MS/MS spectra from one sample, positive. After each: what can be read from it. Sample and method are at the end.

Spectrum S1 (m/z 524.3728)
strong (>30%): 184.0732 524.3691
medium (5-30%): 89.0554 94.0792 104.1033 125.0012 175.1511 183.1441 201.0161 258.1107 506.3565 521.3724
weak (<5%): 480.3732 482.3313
The ion is C26H55NO7P+. Likely class: Glycerophospholipids. RT = 426 s.
Peak assignments: 524.3691 = precursor | 258.1107 = C8H21NO6P+ | 201.0161 = C4H10O7P+ | 184.0732 = C5H15NO4P+

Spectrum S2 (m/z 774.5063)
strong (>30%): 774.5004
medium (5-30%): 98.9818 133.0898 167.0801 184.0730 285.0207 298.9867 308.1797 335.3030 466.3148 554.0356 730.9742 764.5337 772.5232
Lipid: PC 36:8 (C44H72NO8P, [M+H]+). RT = 472 s.
Peak assignments: 774.5004 = precursor | 184.0730 = C5H15NO4P+

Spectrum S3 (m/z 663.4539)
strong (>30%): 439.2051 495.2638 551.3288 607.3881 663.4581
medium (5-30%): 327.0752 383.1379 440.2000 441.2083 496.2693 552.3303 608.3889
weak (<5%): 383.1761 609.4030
Level 2: Tris(2,4-di-tert-butylphenyl)phosphate | C42H63O4P | [M+H]+ | CC(C)(C)c1ccc(OP(=O)(Oc2ccc(C(C)(C)C)cc2C(C)(C)C)Oc2ccc(C(C)(C)C)cc2C(C)(C)C)c(C(C)(C)C)c1. Compound class: Organic phosphoric acids and derivatives. RT = 602 s.
Peak assignments: 663.4581 = precursor | 609.4030 = C38H58O4P+ loss of C4H6 | 607.3881 = C38H56O4P+ loss of C4H8 | 551.3288 = C34H48O4P+ | 495.2638 = C30H40O4P+

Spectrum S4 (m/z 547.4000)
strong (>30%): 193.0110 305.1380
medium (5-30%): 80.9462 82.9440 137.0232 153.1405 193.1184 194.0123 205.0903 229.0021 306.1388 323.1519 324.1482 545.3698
Ion C33H55O6+, likely [M+H]+ of C33H54O6; structure open. RT = 576 s.
Peak assignments: 305.1380 = C17H21O5+ | 137.0232 = C7H5O3+
Structure candidates for C33H54O6 [M+H]+, most likely first: Tris(2-ethylhexyl)trimellitate, CCCCC(CC)COC(=O)c1ccc(C(=O)OCC(CC)CCCC)c(C(=O)OCC(CC)CCCC)c1 (0.30) | trioctyl benzene-1,2,4-tricarboxylate, CCCCCCCCOC(=O)c1ccc(C(=O)OCCCCCCCC)c(C(=O)OCCCCCCCC)c1 (0.26) | something else (0.44)

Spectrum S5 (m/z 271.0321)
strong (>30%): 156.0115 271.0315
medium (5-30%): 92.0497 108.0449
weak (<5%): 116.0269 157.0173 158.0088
Neutral formula C9H10N4O2S2 ([M+H]+); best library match sulfamethizole, SMILES Cc1nnc(NS(=O)(=O)c2ccc(N)cc2)s1. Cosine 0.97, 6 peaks. RT = 124 s.
Peak assignments: 271.0315 = precursor | 158.0088 = C6H8NS2+ | 156.0115 = C6H6NO2S+ (*S(=O)(=O)c1ccc(N)cc1) | 116.0269 = C3H6N3S+ | 108.0449 = C6H6NO+ | 92.0497 = C6H6N+ (*c1ccc(N)cc1)

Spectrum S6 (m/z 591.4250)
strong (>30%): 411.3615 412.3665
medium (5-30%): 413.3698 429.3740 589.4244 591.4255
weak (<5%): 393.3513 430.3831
Ion C35H59O7+, likely [M+H]+ of C35H58O7; structure open. RT = 424 s.
Peak assignments: 591.4255 = precursor | 429.3740 = C29H49O2+ | 411.3615 = C29H47O+
Structure candidates for C35H58O7 [M+H]+, most likely first: CCC(CCC(C)C1CCC2C3C(=O)C=C4CC(OC5OC(CO)C(O)C(O)C5O)CCC4(C)C3CCC12C)C(C)C (0.47) | something else (0.53)

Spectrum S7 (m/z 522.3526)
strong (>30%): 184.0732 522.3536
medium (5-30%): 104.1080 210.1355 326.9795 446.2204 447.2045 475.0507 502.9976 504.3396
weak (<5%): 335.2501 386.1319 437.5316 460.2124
Level 3: LPC 18:1 | C26H52NO7P | [M+H]+. RT = 377 s.
Peak assignments: 522.3536 = precursor | 184.0732 = C5H15NO4P+

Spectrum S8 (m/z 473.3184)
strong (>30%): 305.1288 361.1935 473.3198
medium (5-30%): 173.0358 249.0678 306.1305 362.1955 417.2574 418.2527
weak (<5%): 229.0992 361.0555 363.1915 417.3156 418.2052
Ion C29H46O3P+, likely [M+H]+ of C29H45O3P; structure open. Likely class: Benzene and substituted derivatives. RT = 491 s.
Peak assignments: 473.3198 = precursor | 361.1935 = C21H30O3P+ | 305.1288 = C17H22O3P+ | 249.0678 = C13H14O3P+ | 229.0992 = C11H18O3P+ | 173.0358 = C7H10O3P+
Structure candidates for C29H45O3P [M+H]+, most likely first: CC(C)(C)c1ccc(OP(C)(=O)Oc2ccc(C(C)(C)C)cc2C(C)(C)C)c(C(C)(C)C)c1 (0.25) | bis(2,4-ditert-butylphenyl) methyl phosphite, COP(Oc1ccc(C(C)(C)C)cc1C(C)(C)C)Oc1ccc(C(C)(C)C)cc1C(C)(C)C (0.14) | Cc1cc(C(C)(C)C)c(OP(O)Oc2ccc(C(C)(C)C)cc2C(C)(C)C)c(C(C)(C)C)c1 (0.11) | something else (0.50)
